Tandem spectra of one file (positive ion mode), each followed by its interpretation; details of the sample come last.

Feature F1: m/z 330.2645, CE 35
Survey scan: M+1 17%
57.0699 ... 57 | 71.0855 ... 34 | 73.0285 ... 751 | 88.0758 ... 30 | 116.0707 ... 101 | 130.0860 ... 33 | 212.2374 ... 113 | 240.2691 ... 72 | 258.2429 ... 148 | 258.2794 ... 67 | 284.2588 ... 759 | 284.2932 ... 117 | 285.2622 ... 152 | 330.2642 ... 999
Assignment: Ion formula C18H36NO4+; adduct and structure open. Confidence 0.96. tR 494 s.
Fragment ions: 330.2642 precursor | 284.2588 C17H34NO2+ loss of CH2O2 | 258.2794 C16H36NO+ loss of C2O3 | 258.2429 C15H32NO2+ loss of C3H4O2 | 240.2691 C16H34N+ loss of C2H2O4 | 212.2374 C14H30N+ | 130.0860 C6H12NO2+ | 116.0707 C5H10NO2+ | 73.0285 C3H5O2+ | 71.0855 C5H11+ | 57.0699 C4H9+

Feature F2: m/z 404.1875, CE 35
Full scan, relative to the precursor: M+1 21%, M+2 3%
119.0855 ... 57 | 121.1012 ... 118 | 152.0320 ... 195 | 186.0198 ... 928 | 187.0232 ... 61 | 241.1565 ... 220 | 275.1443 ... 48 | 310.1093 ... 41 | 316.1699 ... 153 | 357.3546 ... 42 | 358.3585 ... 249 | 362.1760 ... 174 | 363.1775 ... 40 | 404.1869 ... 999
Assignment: C20H31NNaO4S+; most likely C20H31NO4S as [M+Na]+. No structure assigned. Confidence 0.92. tR 494 s.
Fragment ions: 404.1869 precursor | 362.1760 C18H29NNaO3S+ loss of C2H2O | 316.1699 C17H27NNaOS+ loss of C3H4O3 | 310.1093 C13H21NNaO4S+ loss of C7H10 | 275.1443 C15H24NaOS+ | 241.1565 C15H22NaO+ | 186.0198 C5H9NNaO3S+ | 152.0320 C5H7NNaO3+ | 121.1012 C9H13+ | 119.0855 C9H11+

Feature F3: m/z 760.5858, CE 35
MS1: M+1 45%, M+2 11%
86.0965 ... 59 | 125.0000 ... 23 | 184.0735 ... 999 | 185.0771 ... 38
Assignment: C42H83NO8P+; most likely C42H82NO8P as [M+H]+. No structure assigned. Confidence 0.94. tR 493 s.
Fragment ions: 184.0735 C5H15NO4P+ | 86.0965 C5H12N+

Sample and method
Acquired on: Thermo Orbitrap Exploris 480
Preparation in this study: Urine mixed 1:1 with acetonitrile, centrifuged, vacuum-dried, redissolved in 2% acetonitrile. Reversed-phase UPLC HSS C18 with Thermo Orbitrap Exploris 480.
Run type: pooled QC
Run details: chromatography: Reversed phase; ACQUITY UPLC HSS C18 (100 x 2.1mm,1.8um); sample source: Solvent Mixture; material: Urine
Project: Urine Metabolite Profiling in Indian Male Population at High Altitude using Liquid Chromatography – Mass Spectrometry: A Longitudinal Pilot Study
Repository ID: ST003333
